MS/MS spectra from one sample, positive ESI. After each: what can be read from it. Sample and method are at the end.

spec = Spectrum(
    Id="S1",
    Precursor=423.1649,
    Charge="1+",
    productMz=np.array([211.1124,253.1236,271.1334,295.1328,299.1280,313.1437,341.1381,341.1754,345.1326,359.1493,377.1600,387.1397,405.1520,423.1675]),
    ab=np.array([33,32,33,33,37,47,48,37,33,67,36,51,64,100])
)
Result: Likely formula C21H26O9 ([M+H]+, ion C21H27O9+). RT = 319 s.
Peak assignments: 211.1124 = C15H15O+; 271.1334 = C17H19O3+ (C4H8O6 lost); 295.1328 = C19H19O3+ (C2H8O6 lost); 299.1280 = C18H19O4+ (C3H8O5 lost); 313.1437 = C19H21O4+ (C2H6O5 lost); 341.1381 = C20H21O5+ (CH6O4 lost); 345.1326 = C19H21O6+ (C2H6O3 lost); 359.1493 = C20H23O6+ (CH2O2 + H2O lost); 377.1600 = C20H25O7+ (CH2O2 lost); 423.1675 = C21H27O9+ (precursor)

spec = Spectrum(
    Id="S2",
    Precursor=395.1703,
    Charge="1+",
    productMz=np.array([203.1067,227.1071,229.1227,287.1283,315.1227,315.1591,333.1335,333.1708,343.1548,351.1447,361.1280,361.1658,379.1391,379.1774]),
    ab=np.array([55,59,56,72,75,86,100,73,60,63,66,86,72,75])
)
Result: Best ion formula, uncertain: C20H27O8+. RT = 323 s.
Peak assignments: 203.1067 = C13H15O2+ (C7H12O6 lost); 227.1071 = C15H15O2+ (C5H12O6 lost); 229.1227 = C15H17O2+ (C5H10O6 lost); 287.1283 = C17H19O4+ (C3H8O4 lost); 315.1227 = C18H19O5+ (C2H8O3 lost); 315.1591 = C19H23O4+ (CH4O4 lost); 333.1335 = C18H21O6+ (C2H6O2 lost); 333.1708 = C19H25O5+ (CH2O3 lost); 351.1447 = C18H23O7+ (C2H4O lost); 361.1280 = C19H21O7+ (CH6O lost); 379.1391 = C19H23O8+ (CH4 lost)

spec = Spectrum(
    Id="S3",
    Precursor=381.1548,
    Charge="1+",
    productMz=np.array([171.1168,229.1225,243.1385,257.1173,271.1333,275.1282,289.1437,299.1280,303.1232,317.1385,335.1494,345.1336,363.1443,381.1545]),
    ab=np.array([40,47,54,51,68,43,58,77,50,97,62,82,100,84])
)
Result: The ion is C19H25O8+. RT = 319 s.
Peak assignments: 171.1168 = C13H15+; 229.1225 = C15H17O2+ (C4H8O6 lost); 243.1385 = C16H19O2+ (C3H6O6 lost); 257.1173 = C16H17O3+ (C3H8O5 lost); 271.1333 = C17H19O3+ (C2H6O5 lost); 275.1282 = C16H19O4+ (C3H6O4 lost); 289.1437 = C17H21O4+ (C2H4O4 lost); 299.1280 = C18H19O4+ (CH6O4 lost); 303.1232 = C17H19O5+ (C2H6O3 lost); 317.1385 = C18H21O5+ (CH2O2 + H2O lost); 335.1494 = C18H23O6+ (CH2O2 lost); 345.1336 = C19H21O6+ (2 H2O lost); 363.1443 = C19H23O7+ (H2O lost); 381.1545 = C19H25O8+ (precursor)

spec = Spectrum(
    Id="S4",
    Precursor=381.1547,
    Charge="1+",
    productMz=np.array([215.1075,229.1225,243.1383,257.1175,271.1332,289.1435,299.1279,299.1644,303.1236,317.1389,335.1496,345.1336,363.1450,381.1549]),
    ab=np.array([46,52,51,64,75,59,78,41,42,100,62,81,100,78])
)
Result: Likely formula C19H24O8 ([M+H]+, ion C19H25O8+). RT = 313 s.
Peak assignments: 215.1075 = C14H15O2+ (C5H10O6 lost); 229.1225 = C15H17O2+ (C4H8O6 lost); 243.1383 = C16H19O2+ (C3H6O6 lost); 257.1175 = C16H17O3+ (C3H8O5 lost); 271.1332 = C17H19O3+ (C2H6O5 lost); 289.1435 = C17H21O4+ (C2H4O4 lost); 299.1279 = C18H19O4+ (CH6O4 lost); 303.1236 = C17H19O5+ (C2H6O3 lost); 317.1389 = C18H21O5+ (CH2O2 + H2O lost); 335.1496 = C18H23O6+ (CH2O2 lost); 345.1336 = C19H21O6+ (2 H2O lost); 363.1450 = C19H23O7+ (H2O lost); 381.1549 = C19H25O8+ (precursor)

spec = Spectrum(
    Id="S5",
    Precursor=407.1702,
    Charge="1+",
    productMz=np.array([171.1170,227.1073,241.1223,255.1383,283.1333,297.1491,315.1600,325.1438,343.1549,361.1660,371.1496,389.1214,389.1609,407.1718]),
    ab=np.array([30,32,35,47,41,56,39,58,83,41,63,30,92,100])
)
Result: Likely formula C21H26O8 ([M+H]+, ion C21H27O8+). RT = 317 s.
Peak assignments: 171.1170 = C13H15+; 227.1073 = C15H15O2+ (C6H12O6 lost); 241.1223 = C16H17O2+ (C5H10O6 lost); 255.1383 = C17H19O2+ (C4H8O6 lost); 283.1333 = C18H19O3+ (C3H8O5 lost); 297.1491 = C19H21O3+ (C2H6O5 lost); 315.1600 = C19H23O4+ (C2H4O4 lost); 325.1438 = C20H21O4+ (CH6O4 lost); 343.1549 = C20H23O5+ (CH2O2 + H2O lost); 361.1660 = C20H25O6+ (CH2O2 lost); 371.1496 = C21H23O6+ (2 H2O lost); 389.1609 = C21H25O7+ (H2O lost); 407.1718 = C21H27O8+ (precursor)

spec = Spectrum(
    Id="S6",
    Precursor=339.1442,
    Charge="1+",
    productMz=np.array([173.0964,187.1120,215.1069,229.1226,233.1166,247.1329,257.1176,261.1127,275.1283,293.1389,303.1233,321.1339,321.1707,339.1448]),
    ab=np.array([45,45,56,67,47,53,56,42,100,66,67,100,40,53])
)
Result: Likely formula C17H22O7 ([M+H]+, ion C17H23O7+). RT = 309 s.
Peak assignments: 173.0964 = C12H13O+ (C5H10O6 lost); 187.1120 = C13H15O+ (C4H8O6 lost); 215.1069 = C14H15O2+ (C3H8O5 lost); 229.1226 = C15H17O2+ (C2H6O5 lost); 233.1166 = C14H17O3+ (C3H6O4 lost); 247.1329 = C15H19O3+ (C2H4O4 lost); 257.1176 = C16H17O3+ (CH6O4 lost); 261.1127 = C15H17O4+ (C2H6O3 lost); 275.1283 = C16H19O4+ (CH2O2 + H2O lost); 293.1389 = C16H21O5+ (CH2O2 lost); 303.1233 = C17H19O5+ (2 H2O lost); 321.1339 = C17H21O6+ (H2O lost); 339.1448 = C17H23O7+ (precursor)

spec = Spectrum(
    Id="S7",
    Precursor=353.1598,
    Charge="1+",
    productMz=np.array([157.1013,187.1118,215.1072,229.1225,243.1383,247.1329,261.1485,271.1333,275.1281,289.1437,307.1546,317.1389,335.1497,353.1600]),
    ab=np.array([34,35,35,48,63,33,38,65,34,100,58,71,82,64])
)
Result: Likely formula C18H24O7 ([M+H]+, ion C18H25O7+). RT = 325 s.
Possible structures for C18H24O7 [M+H]+ (probability): CC(O)C1OC(=O)CC2C1CC1OC(=O)C3(C)C(O)C4OC4C2(C)C13 (in silico), p=7%; CC1C(=O)OC2CC34C5CC(C(C)(C)C)C3C(O)OC4(C(=O)O5)C21O, p=4%; something else, p=89%
Peak assignments: 157.1013 = C12H13+ (C6H12O7 lost); 187.1118 = C13H15O+ (C5H10O6 lost); 215.1072 = C14H15O2+ (C4H10O5 lost); 229.1225 = C15H17O2+ (C3H8O5 lost); 243.1383 = C16H19O2+ (C2H6O5 lost); 247.1329 = C15H19O3+ (C3H6O4 lost); 261.1485 = C16H21O3+ (C2H4O4 lost); 271.1333 = C17H19O3+ (CH6O4 lost); 275.1281 = C16H19O4+ (C2H6O3 lost); 289.1437 = C17H21O4+ (CH2O2 + H2O lost); 307.1546 = C17H23O5+ (CH2O2 lost); 317.1389 = C18H21O5+ (2 H2O lost); 335.1497 = C18H23O6+ (H2O lost); 353.1600 = C18H25O7+ (precursor)

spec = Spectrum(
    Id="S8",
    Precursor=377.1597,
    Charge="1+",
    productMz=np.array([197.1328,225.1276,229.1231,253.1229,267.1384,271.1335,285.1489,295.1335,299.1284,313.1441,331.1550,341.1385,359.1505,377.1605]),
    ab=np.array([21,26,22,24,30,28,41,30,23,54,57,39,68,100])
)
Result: The ion is C20H25O7+. RT = 326 s.
Peak assignments: 197.1328 = C15H17+ (C5H8O7 lost); 225.1276 = C16H17O+ (C4H8O6 lost); 229.1231 = C15H17O2+ (C5H8O5 lost); 253.1229 = C17H17O2+ (C3H8O5 lost); 267.1384 = C18H19O2+ (C2H6O5 lost); 271.1335 = C17H19O3+ (C3H6O4 lost); 285.1489 = C18H21O3+ (C2H4O4 lost); 295.1335 = C19H19O3+ (CH6O4 lost); 299.1284 = C18H19O4+ (C2H6O3 lost); 313.1441 = C19H21O4+ (CH2O2 + H2O lost); 331.1550 = C19H23O5+ (CH2O2 lost); 341.1385 = C20H21O5+ (2 H2O lost); 359.1505 = C20H23O6+ (H2O lost); 377.1605 = C20H25O7+ (precursor)

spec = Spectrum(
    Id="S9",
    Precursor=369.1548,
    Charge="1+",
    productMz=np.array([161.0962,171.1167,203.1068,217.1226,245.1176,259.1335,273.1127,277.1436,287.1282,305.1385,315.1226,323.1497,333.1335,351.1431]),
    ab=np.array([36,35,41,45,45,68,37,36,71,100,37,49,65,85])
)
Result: The ion is C18H25O8+. RT = 315 s.
Peak assignments: 161.0962 = C11H13O+; 171.1167 = C13H15+ (C5H10O8 lost); 203.1068 = C13H15O2+ (C5H10O6 lost); 217.1226 = C14H17O2+ (C4H8O6 lost); 245.1176 = C15H17O3+ (C3H8O5 lost); 259.1335 = C16H19O3+ (C2H6O5 lost); 273.1127 = C16H17O4+ (C2H8O4 lost); 277.1436 = C16H21O4+ (C2H4O4 lost); 287.1282 = C17H19O4+ (CH6O4 lost); 305.1385 = C17H21O5+ (CH2O2 + H2O lost); 315.1226 = C18H19O5+ (3 H2O lost); 323.1497 = C17H23O6+ (CH2O2 lost); 333.1335 = C18H21O6+ (2 H2O lost); 351.1431 = C18H23O7+ (H2O lost)

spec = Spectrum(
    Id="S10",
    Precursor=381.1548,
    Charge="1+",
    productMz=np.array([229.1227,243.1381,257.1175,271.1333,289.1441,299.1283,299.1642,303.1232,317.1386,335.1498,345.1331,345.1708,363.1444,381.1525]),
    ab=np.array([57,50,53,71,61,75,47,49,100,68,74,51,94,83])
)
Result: The ion is C19H25O8+. RT = 325 s.
Peak assignments: 229.1227 = C15H17O2+ (C4H8O6 lost); 243.1381 = C16H19O2+ (C3H6O6 lost); 257.1175 = C16H17O3+ (C3H8O5 lost); 271.1333 = C17H19O3+ (C2H6O5 lost); 289.1441 = C17H21O4+ (C2H4O4 lost); 299.1283 = C18H19O4+ (CH6O4 lost); 303.1232 = C17H19O5+ (C2H6O3 lost); 317.1386 = C18H21O5+ (CH2O2 + H2O lost); 335.1498 = C18H23O6+ (CH2O2 lost); 345.1331 = C19H21O6+ (2 H2O lost); 363.1444 = C19H23O7+ (H2O lost); 381.1525 = C19H25O8+ (precursor)

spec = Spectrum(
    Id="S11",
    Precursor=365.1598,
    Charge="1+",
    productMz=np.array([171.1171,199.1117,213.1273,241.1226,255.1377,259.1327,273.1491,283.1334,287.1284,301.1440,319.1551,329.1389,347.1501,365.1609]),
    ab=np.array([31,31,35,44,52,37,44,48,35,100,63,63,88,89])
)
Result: The ion is C19H25O7+. RT = 318 s.
Peak assignments: 171.1171 = C13H15+ (C6H10O7 lost); 199.1117 = C14H15O+ (C5H10O6 lost); 213.1273 = C15H17O+ (C4H8O6 lost); 241.1226 = C16H17O2+ (C3H8O5 lost); 255.1377 = C17H19O2+ (C2H6O5 lost); 259.1327 = C16H19O3+ (C3H6O4 lost); 273.1491 = C17H21O3+ (C2H4O4 lost); 283.1334 = C18H19O3+ (CH6O4 lost); 287.1284 = C17H19O4+ (C2H6O3 lost); 301.1440 = C18H21O4+ (CH2O2 + H2O lost); 319.1551 = C18H23O5+ (CH2O2 lost); 329.1389 = C19H21O5+ (2 H2O lost); 347.1501 = C19H23O6+ (H2O lost); 365.1609 = C19H25O7+ (precursor)

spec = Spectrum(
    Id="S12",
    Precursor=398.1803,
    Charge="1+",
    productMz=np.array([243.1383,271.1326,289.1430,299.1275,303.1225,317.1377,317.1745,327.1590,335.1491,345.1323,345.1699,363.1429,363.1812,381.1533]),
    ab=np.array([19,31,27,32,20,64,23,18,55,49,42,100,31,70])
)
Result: Likely formula C19H24O8 ([M+NH4]+, ion C19H28NO8+). RT = 324 s.
Peak assignments: 243.1383 = C16H19O2+ (C3H9NO6 lost); 271.1326 = C17H19O3+ (C2H9NO5 lost); 289.1430 = C17H21O4+ (C2H7NO4 lost); 299.1275 = C18H19O4+ (CH9NO4 lost); 303.1225 = C17H19O5+ (C2H9NO3 lost); 317.1377 = C18H21O5+ (CH7NO3 lost); 335.1491 = C18H23O6+ (CH5NO2 lost); 363.1429 = C19H23O7+ (H2O + NH3 lost)

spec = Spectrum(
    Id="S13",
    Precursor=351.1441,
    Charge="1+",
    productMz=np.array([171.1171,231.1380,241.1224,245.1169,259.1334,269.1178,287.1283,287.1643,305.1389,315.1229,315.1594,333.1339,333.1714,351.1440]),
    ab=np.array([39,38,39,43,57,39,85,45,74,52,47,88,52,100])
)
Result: The ion is C18H23O7+. RT = 325 s.
Peak assignments: 171.1171 = C13H15+ (C5H8O7 lost); 231.1380 = C15H19O2+ (C3H4O5 lost); 241.1224 = C16H17O2+ (C2H6O5 lost); 245.1169 = C15H17O3+ (C3H6O4 lost); 259.1334 = C16H19O3+ (C2H4O4 lost); 269.1178 = C17H17O3+ (CH6O4 lost); 287.1283 = C17H19O4+ (CH2O2 + H2O lost); 305.1389 = C17H21O5+ (CH2O2 lost); 315.1229 = C18H19O5+ (2 H2O lost); 333.1339 = C18H21O6+ (H2O lost); 351.1440 = C18H23O7+ (precursor)

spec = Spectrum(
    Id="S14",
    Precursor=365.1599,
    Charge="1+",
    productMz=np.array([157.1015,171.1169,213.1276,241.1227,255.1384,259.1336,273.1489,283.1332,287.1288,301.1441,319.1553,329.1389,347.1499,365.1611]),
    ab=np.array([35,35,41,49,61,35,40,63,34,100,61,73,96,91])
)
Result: The ion is C19H25O7+. RT = 311 s.
Peak assignments: 157.1015 = C12H13+; 171.1169 = C13H15+ (C6H10O7 lost); 213.1276 = C15H17O+ (C4H8O6 lost); 241.1227 = C16H17O2+ (C3H8O5 lost); 255.1384 = C17H19O2+ (C2H6O5 lost); 259.1336 = C16H19O3+ (C3H6O4 lost); 273.1489 = C17H21O3+ (C2H4O4 lost); 283.1332 = C18H19O3+ (CH6O4 lost); 287.1288 = C17H19O4+ (C2H6O3 lost); 301.1441 = C18H21O4+ (CH2O2 + H2O lost); 319.1553 = C18H23O5+ (CH2O2 lost); 329.1389 = C19H21O5+ (2 H2O lost); 347.1499 = C19H23O6+ (H2O lost); 365.1611 = C19H25O7+ (precursor)

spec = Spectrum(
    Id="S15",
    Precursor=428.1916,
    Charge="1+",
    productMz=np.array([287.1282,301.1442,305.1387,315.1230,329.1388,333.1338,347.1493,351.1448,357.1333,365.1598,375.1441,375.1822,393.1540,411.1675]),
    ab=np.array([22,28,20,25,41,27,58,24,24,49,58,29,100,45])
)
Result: Likely formula C20H26O9 ([M+NH4]+, ion C20H30NO9+). RT = 325 s.
Peak assignments: 287.1282 = C17H19O4+ (C3H11NO5 lost); 301.1442 = C18H21O4+ (C2H9NO5 lost); 305.1387 = C17H21O5+ (C3H9NO4 lost); 315.1230 = C18H19O5+ (C2H11NO4 lost); 329.1388 = C19H21O5+ (CH9NO4 lost); 333.1338 = C18H21O6+ (C2H9NO3 lost); 347.1493 = C19H23O6+ (CH7NO3 lost); 351.1448 = C18H23O7+ (C2H7NO2 lost); 357.1333 = C20H21O6+ (H9NO3 lost); 365.1598 = C19H25O7+ (CH5NO2 lost); 375.1441 = C20H23O7+ (2 H2O + NH3 lost); 393.1540 = C20H25O8+ (H2O + NH3 lost)

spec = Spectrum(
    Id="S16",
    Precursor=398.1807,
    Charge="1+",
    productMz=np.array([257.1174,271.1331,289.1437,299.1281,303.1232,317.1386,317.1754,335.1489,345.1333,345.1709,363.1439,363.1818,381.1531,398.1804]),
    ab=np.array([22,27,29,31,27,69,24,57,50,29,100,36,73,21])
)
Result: Likely formula C19H24O8 ([M+NH4]+, ion C19H28NO8+). RT = 317 s.
Peak assignments: 257.1174 = C16H17O3+ (C3H11NO5 lost); 271.1331 = C17H19O3+ (C2H9NO5 lost); 289.1437 = C17H21O4+ (C2H7NO4 lost); 299.1281 = C18H19O4+ (CH9NO4 lost); 303.1232 = C17H19O5+ (C2H9NO3 lost); 317.1386 = C18H21O5+ (CH7NO3 lost); 335.1489 = C18H23O6+ (CH5NO2 lost); 345.1333 = C19H21O6+ (2 H2O + NH3 lost); 363.1439 = C19H23O7+ (H2O + NH3 lost); 398.1804 = C19H28NO8+ (precursor)

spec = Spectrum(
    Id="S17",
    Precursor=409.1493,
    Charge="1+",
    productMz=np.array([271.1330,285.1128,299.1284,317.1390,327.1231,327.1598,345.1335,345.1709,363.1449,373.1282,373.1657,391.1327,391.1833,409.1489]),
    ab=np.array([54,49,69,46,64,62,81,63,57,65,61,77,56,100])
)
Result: Likely formula C20H24O9 ([M+H]+, ion C20H25O9+). RT = 310 s.
Peak assignments: 271.1330 = C17H19O3+ (C3H6O6 lost); 285.1128 = C17H17O4+ (C3H8O5 lost); 299.1284 = C18H19O4+ (C2H6O5 lost); 317.1390 = C18H21O5+ (C2H4O4 lost); 327.1231 = C19H19O5+ (CH6O4 lost); 345.1335 = C19H21O6+ (CH2O2 + H2O lost); 363.1449 = C19H23O7+ (CH2O2 lost); 373.1282 = C20H21O7+ (2 H2O lost); 409.1489 = C20H25O9+ (precursor)

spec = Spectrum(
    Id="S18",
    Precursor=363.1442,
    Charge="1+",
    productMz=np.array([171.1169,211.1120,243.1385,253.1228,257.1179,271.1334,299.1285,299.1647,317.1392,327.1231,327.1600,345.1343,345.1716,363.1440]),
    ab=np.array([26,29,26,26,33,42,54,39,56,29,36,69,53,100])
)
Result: The ion is C19H23O7+. RT = 312 s.
Peak assignments: 171.1169 = C13H15+ (C6H8O7 lost); 211.1120 = C15H15O+ (C4H8O6 lost); 243.1385 = C16H19O2+ (C3H4O5 lost); 253.1228 = C17H17O2+ (C2H6O5 lost); 257.1179 = C16H17O3+ (C3H6O4 lost); 271.1334 = C17H19O3+ (C2H4O4 lost); 299.1285 = C18H19O4+ (CH2O2 + H2O lost); 317.1392 = C18H21O5+ (CH2O2 lost); 327.1231 = C19H19O5+ (2 H2O lost); 345.1343 = C19H21O6+ (H2O lost); 363.1440 = C19H23O7+ (precursor)

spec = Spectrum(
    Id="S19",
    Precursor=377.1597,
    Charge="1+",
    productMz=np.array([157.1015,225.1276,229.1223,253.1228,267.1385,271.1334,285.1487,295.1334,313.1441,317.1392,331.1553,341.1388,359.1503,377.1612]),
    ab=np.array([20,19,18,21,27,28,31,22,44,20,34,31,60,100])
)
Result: The ion is C20H25O7+. RT = 320 s.
Peak assignments: 157.1015 = C12H13+; 225.1276 = C16H17O+ (C4H8O6 lost); 229.1223 = C15H17O2+ (C5H8O5 lost); 253.1228 = C17H17O2+ (C3H8O5 lost); 267.1385 = C18H19O2+ (C2H6O5 lost); 271.1334 = C17H19O3+ (C3H6O4 lost); 285.1487 = C18H21O3+ (C2H4O4 lost); 295.1334 = C19H19O3+ (CH6O4 lost); 313.1441 = C19H21O4+ (CH2O2 + H2O lost); 317.1392 = C18H21O5+ (C2H4O2 lost); 331.1553 = C19H23O5+ (CH2O2 lost); 341.1388 = C20H21O5+ (2 H2O lost); 359.1503 = C20H23O6+ (H2O lost); 377.1612 = C20H25O7+ (precursor)

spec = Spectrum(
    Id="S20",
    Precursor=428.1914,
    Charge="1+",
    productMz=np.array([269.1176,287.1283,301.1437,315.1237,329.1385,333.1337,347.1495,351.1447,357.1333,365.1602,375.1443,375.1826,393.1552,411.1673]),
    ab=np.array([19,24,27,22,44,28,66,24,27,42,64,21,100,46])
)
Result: Likely formula C20H26O9 ([M+NH4]+, ion C20H30NO9+). RT = 310 s.
Peak assignments: 269.1176 = C17H17O3+ (C3H13NO6 lost); 287.1283 = C17H19O4+ (C3H11NO5 lost); 301.1437 = C18H21O4+ (C2H9NO5 lost); 315.1237 = C18H19O5+ (C2H11NO4 lost); 329.1385 = C19H21O5+ (CH9NO4 lost); 333.1337 = C18H21O6+ (C2H9NO3 lost); 347.1495 = C19H23O6+ (CH7NO3 lost); 351.1447 = C18H23O7+ (C2H7NO2 lost); 357.1333 = C20H21O6+ (H9NO3 lost); 365.1602 = C19H25O7+ (CH5NO2 lost); 375.1443 = C20H23O7+ (2 H2O + NH3 lost); 393.1552 = C20H25O8+ (H2O + NH3 lost)

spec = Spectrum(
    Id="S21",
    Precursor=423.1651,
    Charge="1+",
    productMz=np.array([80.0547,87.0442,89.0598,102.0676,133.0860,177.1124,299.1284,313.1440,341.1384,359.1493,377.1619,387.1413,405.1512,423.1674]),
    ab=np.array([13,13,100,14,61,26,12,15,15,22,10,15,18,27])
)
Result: Best ion formula, uncertain: C21H27O9+. RT = 313 s.
Peak assignments: 87.0442 = C4H7O2+; 89.0598 = C4H9O2+; 133.0860 = C6H13O3+; 177.1124 = C8H17O4+; 299.1284 = C18H19O4+ (C3H8O5 lost); 313.1440 = C19H21O4+ (C2H6O5 lost); 341.1384 = C20H21O5+ (CH6O4 lost); 359.1493 = C20H23O6+ (CH2O2 + H2O lost); 423.1674 = C21H27O9+ (precursor)

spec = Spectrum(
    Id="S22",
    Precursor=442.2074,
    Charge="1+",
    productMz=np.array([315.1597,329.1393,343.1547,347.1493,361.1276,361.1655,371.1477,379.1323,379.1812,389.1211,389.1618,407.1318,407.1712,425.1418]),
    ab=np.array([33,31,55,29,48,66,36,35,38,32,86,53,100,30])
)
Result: Likely formula C21H28O9 ([M+NH4]+, ion C21H32NO9+). RT = 327 s.
Peak assignments: 315.1597 = C19H23O4+ (C2H9NO5 lost); 329.1393 = C19H21O5+ (C2H11NO4 lost); 343.1547 = C20H23O5+ (CH9NO4 lost); 347.1493 = C19H23O6+ (C2H9NO3 lost); 361.1276 = C19H21O7+ (C2H11NO2 lost); 361.1655 = C20H25O6+ (CH7NO3 lost); 407.1712 = C21H27O8+ (H2O + NH3 lost)

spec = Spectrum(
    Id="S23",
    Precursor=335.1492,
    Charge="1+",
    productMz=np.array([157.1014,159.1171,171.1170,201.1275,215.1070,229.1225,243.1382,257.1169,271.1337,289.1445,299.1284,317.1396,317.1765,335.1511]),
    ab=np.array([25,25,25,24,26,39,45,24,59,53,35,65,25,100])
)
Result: The ion is C18H23O6+. RT = 323 s.
Peak assignments: 157.1014 = C12H13+ (C6H10O6 lost); 159.1171 = C12H15+ (C6H8O6 lost); 171.1170 = C13H15+ (C5H8O6 lost); 201.1275 = C14H17O+ (C4H6O5 lost); 215.1070 = C14H15O2+ (C4H8O4 lost); 229.1225 = C15H17O2+ (C3H6O4 lost); 243.1382 = C16H19O2+ (C2H4O4 lost); 257.1169 = C16H17O3+ (C2H6O3 lost); 271.1337 = C17H19O3+ (CH2O2 + H2O lost); 289.1445 = C17H21O4+ (CH2O2 lost); 299.1284 = C18H19O4+ (2 H2O lost); 317.1396 = C18H21O5+ (H2O lost); 335.1511 = C18H23O6+ (precursor)

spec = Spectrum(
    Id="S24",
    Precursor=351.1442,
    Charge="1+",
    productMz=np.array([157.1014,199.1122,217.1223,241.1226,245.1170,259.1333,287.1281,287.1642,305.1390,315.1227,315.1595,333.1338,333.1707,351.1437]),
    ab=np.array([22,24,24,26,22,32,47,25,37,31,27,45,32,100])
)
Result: The ion is C18H23O7+. RT = 319 s.
Peak assignments: 157.1014 = C12H13+ (C6H10O7 lost); 199.1122 = C14H15O+ (C4H8O6 lost); 217.1223 = C14H17O2+ (C4H6O5 lost); 241.1226 = C16H17O2+ (C2H6O5 lost); 245.1170 = C15H17O3+ (C3H6O4 lost); 259.1333 = C16H19O3+ (C2H4O4 lost); 287.1281 = C17H19O4+ (CH2O2 + H2O lost); 305.1390 = C17H21O5+ (CH2O2 lost); 315.1227 = C18H19O5+ (2 H2O lost); 333.1338 = C18H21O6+ (H2O lost); 351.1437 = C18H23O7+ (precursor)

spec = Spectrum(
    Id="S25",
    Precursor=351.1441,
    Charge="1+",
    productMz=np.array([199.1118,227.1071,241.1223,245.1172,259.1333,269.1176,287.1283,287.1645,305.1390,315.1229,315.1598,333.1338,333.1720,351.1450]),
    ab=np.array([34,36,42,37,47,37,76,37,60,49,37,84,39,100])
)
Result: The ion is C18H23O7+. RT = 313 s.
Peak assignments: 199.1118 = C14H15O+ (C4H8O6 lost); 227.1071 = C15H15O2+ (C3H8O5 lost); 241.1223 = C16H17O2+ (C2H6O5 lost); 245.1172 = C15H17O3+ (C3H6O4 lost); 259.1333 = C16H19O3+ (C2H4O4 lost); 269.1176 = C17H17O3+ (CH6O4 lost); 287.1283 = C17H19O4+ (CH2O2 + H2O lost); 305.1390 = C17H21O5+ (CH2O2 lost); 315.1229 = C18H19O5+ (2 H2O lost); 333.1338 = C18H21O6+ (H2O lost); 351.1450 = C18H23O7+ (precursor)

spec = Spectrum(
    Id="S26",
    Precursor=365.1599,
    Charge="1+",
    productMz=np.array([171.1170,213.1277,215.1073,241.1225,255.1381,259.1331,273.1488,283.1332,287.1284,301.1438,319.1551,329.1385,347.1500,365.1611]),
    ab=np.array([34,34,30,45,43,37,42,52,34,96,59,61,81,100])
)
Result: The ion is C19H25O7+. RT = 323 s.
Peak assignments: 171.1170 = C13H15+ (C6H10O7 lost); 213.1277 = C15H17O+ (C4H8O6 lost); 215.1073 = C14H15O2+ (C5H10O5 lost); 241.1225 = C16H17O2+ (C3H8O5 lost); 255.1381 = C17H19O2+ (C2H6O5 lost); 259.1331 = C16H19O3+ (C3H6O4 lost); 273.1488 = C17H21O3+ (C2H4O4 lost); 283.1332 = C18H19O3+ (CH6O4 lost); 287.1284 = C17H19O4+ (C2H6O3 lost); 301.1438 = C18H21O4+ (CH2O2 + H2O lost); 319.1551 = C18H23O5+ (CH2O2 lost); 329.1385 = C19H21O5+ (2 H2O lost); 347.1500 = C19H23O6+ (H2O lost); 365.1611 = C19H25O7+ (precursor)

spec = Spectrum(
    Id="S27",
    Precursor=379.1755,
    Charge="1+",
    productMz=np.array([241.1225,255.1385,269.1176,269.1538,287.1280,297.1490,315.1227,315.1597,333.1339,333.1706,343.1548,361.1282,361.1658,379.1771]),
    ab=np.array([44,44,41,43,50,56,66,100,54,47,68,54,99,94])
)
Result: The ion is C20H27O7+. RT = 326 s.
Peak assignments: 241.1225 = C16H17O2+ (C4H10O5 lost); 255.1385 = C17H19O2+ (C3H8O5 lost); 269.1176 = C17H17O3+ (C3H10O4 lost); 269.1538 = C18H21O2+ (C2H6O5 lost); 287.1280 = C17H19O4+ (C3H8O3 lost); 297.1490 = C19H21O3+ (CH6O4 lost); 315.1227 = C18H19O5+ (C2H8O2 lost); 315.1597 = C19H23O4+ (CH2O2 + H2O lost); 333.1339 = C18H21O6+ (C2H6O lost); 333.1706 = C19H25O5+ (CH2O2 lost); 343.1548 = C20H23O5+ (2 H2O lost); 361.1658 = C20H25O6+ (H2O lost); 379.1771 = C20H27O7+ (precursor)

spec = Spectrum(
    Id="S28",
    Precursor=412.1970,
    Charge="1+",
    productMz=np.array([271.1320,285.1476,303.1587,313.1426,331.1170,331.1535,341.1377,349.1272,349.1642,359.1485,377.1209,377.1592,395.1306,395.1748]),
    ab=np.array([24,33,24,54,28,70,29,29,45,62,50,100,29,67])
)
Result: Likely formula C20H26O8 ([M+NH4]+, ion C20H30NO8+). RT = 314 s.
Peak assignments: 303.1587 = C18H23O4+ (C2H7NO4 lost); 331.1170 = C18H19O6+ (C2H11NO2 lost); 331.1535 = C19H23O5+ (CH7NO3 lost); 341.1377 = C20H21O5+ (H9NO3 lost); 349.1642 = C19H25O6+ (CH5NO2 lost); 359.1485 = C20H23O6+ (2 H2O + NH3 lost); 377.1592 = C20H25O7+ (H2O + NH3 lost)

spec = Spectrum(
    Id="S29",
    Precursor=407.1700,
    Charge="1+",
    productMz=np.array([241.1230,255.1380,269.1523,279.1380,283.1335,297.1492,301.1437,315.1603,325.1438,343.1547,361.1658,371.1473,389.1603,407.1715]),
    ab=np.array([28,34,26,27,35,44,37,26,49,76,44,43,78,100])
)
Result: Likely formula C21H26O8 ([M+H]+, ion C21H27O8+). RT = 322 s.
Peak assignments: 241.1230 = C16H17O2+ (C5H10O6 lost); 255.1380 = C17H19O2+ (C4H8O6 lost); 279.1380 = C19H19O2+ (C2H8O6 lost); 283.1335 = C18H19O3+ (C3H8O5 lost); 297.1492 = C19H21O3+ (C2H6O5 lost); 301.1437 = C18H21O4+ (C3H6O4 lost); 315.1603 = C19H23O4+ (C2H4O4 lost); 325.1438 = C20H21O4+ (CH6O4 lost); 343.1547 = C20H23O5+ (CH2O2 + H2O lost); 361.1658 = C20H25O6+ (CH2O2 lost); 389.1603 = C21H25O7+ (H2O lost); 407.1715 = C21H27O8+ (precursor)

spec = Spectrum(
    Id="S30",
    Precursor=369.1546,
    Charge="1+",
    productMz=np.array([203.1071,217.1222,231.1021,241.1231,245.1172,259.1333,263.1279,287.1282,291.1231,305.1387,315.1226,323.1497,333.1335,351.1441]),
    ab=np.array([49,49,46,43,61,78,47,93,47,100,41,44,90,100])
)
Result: Likely formula C18H24O8 ([M+H]+, ion C18H25O8+). RT = 321 s.
Peak assignments: 203.1071 = C13H15O2+ (C5H10O6 lost); 217.1222 = C14H17O2+ (C4H8O6 lost); 231.1021 = C14H15O3+ (C4H10O5 lost); 241.1231 = C16H17O2+ (C2H8O6 lost); 245.1172 = C15H17O3+ (C3H8O5 lost); 259.1333 = C16H19O3+ (C2H6O5 lost); 263.1279 = C15H19O4+ (C3H6O4 lost); 287.1282 = C17H19O4+ (CH6O4 lost); 291.1231 = C16H19O5+ (C2H6O3 lost); 305.1387 = C17H21O5+ (CH2O2 + H2O lost); 315.1226 = C18H19O5+ (3 H2O lost); 323.1497 = C17H23O6+ (CH2O2 lost); 333.1335 = C18H21O6+ (2 H2O lost); 351.1441 = C18H23O7+ (H2O lost)

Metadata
Source given for the study: environmental samples
Instrument: Q Exactive
Study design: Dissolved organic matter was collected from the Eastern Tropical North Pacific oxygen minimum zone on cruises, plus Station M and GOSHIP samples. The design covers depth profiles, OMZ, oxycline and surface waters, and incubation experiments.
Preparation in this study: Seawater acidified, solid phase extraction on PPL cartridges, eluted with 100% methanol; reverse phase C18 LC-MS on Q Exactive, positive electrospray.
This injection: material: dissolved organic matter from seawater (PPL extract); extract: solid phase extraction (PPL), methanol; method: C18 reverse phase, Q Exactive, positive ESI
Dataset: Lab ETNP 2017 and 2018
MassIVE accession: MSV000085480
